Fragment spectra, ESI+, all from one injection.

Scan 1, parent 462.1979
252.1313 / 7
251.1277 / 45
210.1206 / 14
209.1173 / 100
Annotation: Ion C20H32NO11+, likely [M+NH4]+ of C20H28O11; structure open. RT = 4.7 min.
Annotated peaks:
251.1277 C14H19O4+
209.1173 C12H17O3+

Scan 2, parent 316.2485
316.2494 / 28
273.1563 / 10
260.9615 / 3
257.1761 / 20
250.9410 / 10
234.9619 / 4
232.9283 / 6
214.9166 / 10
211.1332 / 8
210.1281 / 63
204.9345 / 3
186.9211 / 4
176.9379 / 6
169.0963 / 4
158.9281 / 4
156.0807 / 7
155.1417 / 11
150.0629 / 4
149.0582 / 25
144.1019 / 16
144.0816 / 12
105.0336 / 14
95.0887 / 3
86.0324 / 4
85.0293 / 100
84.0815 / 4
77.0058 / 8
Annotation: [M+H]+ of CAR 10:0, C17H33NO4 (rule-based lipid annotation). RT = 4.9 min.
Annotated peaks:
316.2494 precursor
257.1761 C14H25O4+ loss of C3H9N
144.1019 C7H14NO2+ loss of C10H20O2
144.0816 C10H10N+ loss of C7H24O4
105.0336 C7H5O+
85.0293 C4H5O2+

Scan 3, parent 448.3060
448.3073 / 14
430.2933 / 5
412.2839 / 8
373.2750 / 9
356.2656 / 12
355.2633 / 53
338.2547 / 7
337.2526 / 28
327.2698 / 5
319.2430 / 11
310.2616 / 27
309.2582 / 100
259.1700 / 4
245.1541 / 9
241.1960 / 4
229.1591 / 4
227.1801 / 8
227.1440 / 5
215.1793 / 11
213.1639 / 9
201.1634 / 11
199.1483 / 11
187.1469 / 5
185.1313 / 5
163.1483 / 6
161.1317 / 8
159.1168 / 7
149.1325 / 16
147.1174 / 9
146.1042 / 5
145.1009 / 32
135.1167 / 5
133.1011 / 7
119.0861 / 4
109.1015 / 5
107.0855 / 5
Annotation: Composition C26H42NO5+; not identified further. RT = 5.0 min.
Annotated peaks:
448.3073 precursor
430.2933 C26H40NO4+ loss of H2O
412.2839 C26H38NO3+ loss of 2 H2O
373.2750 C24H37O3+ loss of C2H5NO2
355.2633 C24H35O2+ loss of C2H7NO3
337.2526 C24H33O+ loss of C2H9NO4
327.2698 C23H35O+ loss of C3H7NO4
319.2430 C24H31+ loss of C2H11NO5
309.2582 C23H33+ loss of C3H9NO5
259.1700 C17H23O2+ loss of C9H19NO3
245.1541 C16H21O2+
227.1801 C17H23+
227.1440 C16H19O+
215.1793 C16H23+
213.1639 C16H21+
201.1634 C15H21+
199.1483 C15H19+
163.1483 C12H19+
161.1317 C12H17+
159.1168 C12H15+
149.1325 C11H17+
147.1174 C11H15+
145.1009 C11H13+
135.1167 C10H15+
133.1011 C10H13+
119.0861 C9H11+
109.1015 C8H13+
107.0855 C8H11+

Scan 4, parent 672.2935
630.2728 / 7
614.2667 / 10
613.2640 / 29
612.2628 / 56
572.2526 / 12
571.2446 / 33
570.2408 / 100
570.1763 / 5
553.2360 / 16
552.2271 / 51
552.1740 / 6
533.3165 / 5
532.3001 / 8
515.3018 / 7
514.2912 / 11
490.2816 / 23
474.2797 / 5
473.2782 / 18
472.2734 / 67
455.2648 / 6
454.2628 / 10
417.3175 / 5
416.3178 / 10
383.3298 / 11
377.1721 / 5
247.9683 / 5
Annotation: Unknown. RT = 5.2 min

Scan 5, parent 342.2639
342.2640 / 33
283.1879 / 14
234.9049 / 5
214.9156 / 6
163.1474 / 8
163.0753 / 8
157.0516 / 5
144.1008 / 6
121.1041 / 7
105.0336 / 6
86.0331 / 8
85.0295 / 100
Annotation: Fragments are those of a acylcarnitine. Mass fits CAR 12:1, C19H35NO4, as [M+H]+. RT = 5.2 min.
Annotated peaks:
342.2640 precursor
163.1474 C12H19+ loss of C7H17NO4
163.0753 C10H11O2+ loss of C9H25NO2
105.0336 C7H5O+
85.0295 C4H5O2+

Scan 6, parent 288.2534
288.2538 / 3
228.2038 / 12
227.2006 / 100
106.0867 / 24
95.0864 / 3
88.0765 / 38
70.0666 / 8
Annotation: Level 2: Lauryl diethanolamide | C16H33NO3 | [M+H]+ | CCCCCCCCCCCC(=O)N(CCO)CCO The spectrum does not place double bonds or branches. RT = 5.4 min.
Annotated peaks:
288.2538 precursor
227.2006 C14H27O2+ loss of C2H7NO
106.0867 C4H12NO2+ loss of C12H22O
95.0864 C7H11+ loss of C9H23NO3
88.0765 C4H10NO+

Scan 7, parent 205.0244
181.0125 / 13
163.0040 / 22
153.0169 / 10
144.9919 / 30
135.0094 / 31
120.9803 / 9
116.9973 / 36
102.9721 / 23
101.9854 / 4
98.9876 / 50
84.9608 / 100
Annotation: No annotation. RT = 5.5 min

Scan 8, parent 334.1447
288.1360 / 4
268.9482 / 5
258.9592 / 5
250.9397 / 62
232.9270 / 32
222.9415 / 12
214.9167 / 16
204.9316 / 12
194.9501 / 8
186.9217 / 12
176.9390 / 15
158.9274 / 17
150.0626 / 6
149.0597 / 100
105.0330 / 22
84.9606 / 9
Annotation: Not annotated. RT = 5.6 min

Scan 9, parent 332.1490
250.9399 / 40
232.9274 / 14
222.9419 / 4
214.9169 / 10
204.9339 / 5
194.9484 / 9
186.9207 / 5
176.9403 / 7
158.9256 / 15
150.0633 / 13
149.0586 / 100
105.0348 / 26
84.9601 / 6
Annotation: No annotation. RT = 6.4 min

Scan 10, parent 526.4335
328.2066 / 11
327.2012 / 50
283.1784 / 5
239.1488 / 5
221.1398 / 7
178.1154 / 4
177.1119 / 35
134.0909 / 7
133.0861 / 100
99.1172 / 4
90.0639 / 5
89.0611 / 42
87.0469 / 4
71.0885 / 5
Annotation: Ion C27H60NO8+, likely [M+NH4]+ of C27H56O8; structure open. Likely class: Organooxygen compounds. RT = 7.6 min.
Ranked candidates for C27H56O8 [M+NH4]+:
0.19 CCCCCCCCCCCCCOCCOCCOCCOCCOCCOCCOCCO
0.10 CCCCCCCCCCCC(C)OCCOCCOCCOCCOCCOCCOCCO (in silico)
0.71 something else
Annotated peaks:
327.2012 C14H31O8+ loss of C13H29N
239.1488 C10H23O6+

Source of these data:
Source: Homo sapiens
Mass spectrometer: impact
Material: Urine
Clinical group: type 1 diabetes
Method: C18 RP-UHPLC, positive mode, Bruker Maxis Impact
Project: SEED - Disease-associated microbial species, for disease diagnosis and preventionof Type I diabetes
